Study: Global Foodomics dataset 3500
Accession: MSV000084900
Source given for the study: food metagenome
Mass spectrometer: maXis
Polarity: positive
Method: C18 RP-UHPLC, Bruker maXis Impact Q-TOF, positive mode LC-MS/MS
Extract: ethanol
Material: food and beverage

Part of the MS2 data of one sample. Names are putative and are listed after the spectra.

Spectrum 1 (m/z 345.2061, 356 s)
tall | 205.122 [C13H17O2+ (C8H12O2 lost)]; 257.154 [C17H21O2+ (C4H8O2 lost)]; 299.201 [C20H27O2+ (CH2O2 lost)]
medium | 163.075 [C10H11O2+ (C11H18O2 lost)]; 203.106 [C13H15O2+ (C8H14O2 lost)]; 206.126; 219.137 [C14H19O2+ (C7H10O2 lost)]; 225.127 [C16H17O+ (C5H12O3 lost)]; 229.122 [C15H17O2+ (C6H12O2 lost)]; 245.154 [C16H21O2+ (C5H8O2 lost)]; 256.146 [C17H20O2+•]; 267.174 [C19H23O+ (C2H6O3 lost)]; 300.204
short | 148.052; 171.080 [C12H11O+ (C9H18O3 lost)]; 179.106 [C11H15O2+ (C10H14O2 lost)]; 185.096 [C13H13O+ (C8H16O3 lost)]; 187.075 [C12H11O2+ (C9H18O2 lost)]; 188.082; 215.106 [C14H15O2+ (C7H14O2 lost)]; 217.122 [C14H17O2+ (C7H12O2 lost)]; 231.102 [C14H15O3+ (C7H14O lost)]; 231.137 [C15H19O2+ (C6H10O2 lost)]; 241.122 [C16H17O2+ (C5H12O2 lost)]; 242.129; 243.138 [C16H19O2+ (C5H10O2 lost)]; 258.156; 284.177
Spectrum 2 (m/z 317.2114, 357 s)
tall | 205.122 [C13H17O2+ (C7H12O lost)]; 257.153 [C17H21O2+ (C3H8O lost)]; 299.201 [C20H27O2+ (H2O lost)]
medium | 148.052 [C9H8O2+•]; 163.075 [C10H11O2+ (C10H18O lost)]; 179.106 [C11H15O2+ (C9H14O lost)]; 183.081; 185.095; 215.106 [C14H15O2+ (C6H14O lost)]; 219.138 [C14H19O2+ (C6H10O lost)]; 225.127; 227.106; 229.121 [C15H17O2+ (C5H12O lost)]; 241.122; 242.129 [C16H18O2+•]; 243.137 [C16H19O2+ (C4H10O lost)]; 256.146 [C17H20O2+•]; 269.154 [C18H21O2+ (C2H8O lost)]; 270.158; 272.069; 284.177 [C19H24O2+•]; 300.063; 300.204; 315.086
short | 201.091 [C13H13O2+ (C7H16O lost)]; 209.096; 217.123 [C14H17O2+ (C6H12O lost)]; 255.138 [C17H19O2+ (C3H10O lost)]
Spectrum 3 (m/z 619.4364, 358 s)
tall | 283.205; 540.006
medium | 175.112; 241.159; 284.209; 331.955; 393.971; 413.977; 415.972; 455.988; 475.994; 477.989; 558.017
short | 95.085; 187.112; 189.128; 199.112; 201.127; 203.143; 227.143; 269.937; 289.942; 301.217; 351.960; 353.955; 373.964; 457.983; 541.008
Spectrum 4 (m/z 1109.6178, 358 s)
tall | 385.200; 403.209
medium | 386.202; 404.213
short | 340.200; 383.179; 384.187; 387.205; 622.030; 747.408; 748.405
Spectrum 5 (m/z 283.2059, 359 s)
tall | 95.085 [C7H11+ (C13H16O lost)]; 133.065 [C9H9O+ (C11H18 lost)]; 157.065 [C11H9O+ (C9H18 lost)]; 171.080 [C12H11O+ (C8H16 lost)]; 175.112 [C12H15O+ (C8H12 lost)]; 185.096 [C13H13O+ (C7H14 lost)]; 199.112 [C14H15O+ (C6H12 lost)]; 201.128 [C14H17O+ (C6H10 lost)]; 213.128 [C15H17O+ (C5H10 lost)]
medium | 105.070 [C8H9+ (C12H18O lost)]; 145.065 [C10H9O+ (C10H18 lost)]; 147.080 [C10H11O+ (C10H16 lost)]; 149.096 [C10H13O+ (C10H14 lost)]; 159.080 [C11H11O+ (C9H16 lost)]; 161.095; 167.085 [C13H11+ (C7H16O lost)]; 172.086; 173.096 [C12H13O+ (C8H14 lost)]; 183.081 [C13H11O+ (C7H16 lost)]; 184.088 [C13H12O+•]; 186.103; 187.112 [C13H15O+ (C7H12 lost)]; 189.128 [C13H17O+ (C7H10 lost)]; 215.143 [C15H19O+ (C5H8 lost)]; 227.142 [C16H19O+ (C4H8 lost)]; 241.158 [C17H21O+ (C3H6 lost)]; 251.154; 283.206 [C20H27O+ (precursor)]
Spectrum 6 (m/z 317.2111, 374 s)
tall | 191.107 [C12H15O2+ (C8H14O lost)]; 215.106 [C14H15O2+ (C6H14O lost)]; 217.122 [C14H17O2+ (C6H12O lost)]; 221.117 [C13H17O3+ (C7H12 lost)]; 229.122 [C15H17O2+ (C5H12O lost)]; 247.132 [C15H19O3+ (C5H10 lost)]
medium | 95.085 [C7H11+]; 145.064 [C10H9O+ (C10H20O2 lost)]; 163.076 [C10H11O2+ (C10H18O lost)]; 169.100; 171.081; 185.094; 197.096; 202.100 [C13H14O2+•]; 203.106 [C13H15O2+ (C7H14O lost)]; 214.100; 218.128; 225.127; 230.128; 235.131; 243.137 [C16H19O2+ (C4H10O lost)]; 254.057; 257.155; 267.175 [C19H23O+ (CH6O2 lost)]; 271.167; 282.052; 299.201 [C20H27O2+ (H2O lost)]; 300.061
Spectrum 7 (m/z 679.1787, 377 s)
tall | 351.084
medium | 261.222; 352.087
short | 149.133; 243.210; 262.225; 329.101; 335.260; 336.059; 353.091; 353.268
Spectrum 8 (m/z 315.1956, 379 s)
tall | 231.138 [C15H19O2+ (C5H8O lost)]
medium | 189.092; 232.142
short | 149.060; 157.064 [C11H9O+ (C9H18O2 lost)]; 163.075; 174.064; 175.075; 185.096; 188.082; 191.105; 199.111 [C14H15O+ (C6H12O2 lost)]; 201.089; 205.123 [C13H17O2+ (C7H10O lost)]; 216.114 [C14H16O2+•]; 217.121 [C14H17O2+ (C6H10O lost)]; 229.123; 245.118; 254.059; 259.130; 271.173; 282.054; 300.060; 315.195 [C20H27O3+ (precursor)]

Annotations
1 (345.2061): The ion is C21H29O4+. Likely class: Prenol lipids.
2 (317.2114): The ion is C20H29O3+.
3 (619.4364): Unassigned.
4 (1109.6178): Unknown.
5 (283.2059): The ion is C20H27O+. Likely class: Prenol lipids.
6 (317.2111): C20H29O3+; most likely C20H28O3 as [M+H]+. No structure assigned.
Chance of each structure: CC1(C(=O)O)CCCC2(C)C3=CCC4CC3(CCC12)CC4(O)CO as [M+H-H2O]+: 9%; Royleanone, CC(C)C1=C(O)C(=O)C2=C(CCC3C(C)(C)CCCC23C)C1=O as [M+H]+: 7%; 11-Hydroxysugiol, CC(C)c1cc2c(c(O)c1O)C1(C)CCCC(C)(C)C1CC2=O as [M+H]+: 7%; 20-deoxocarnosol, CC(C)c1cc2c(c(O)c1O)C13CCCC(C)(C)C1CC2OC3 as [M+H]+: 6%; none of these: 71%
7 (679.1787): The ion is C36H32NaO12+.
8 (315.1956): The ion is C20H27O3+.
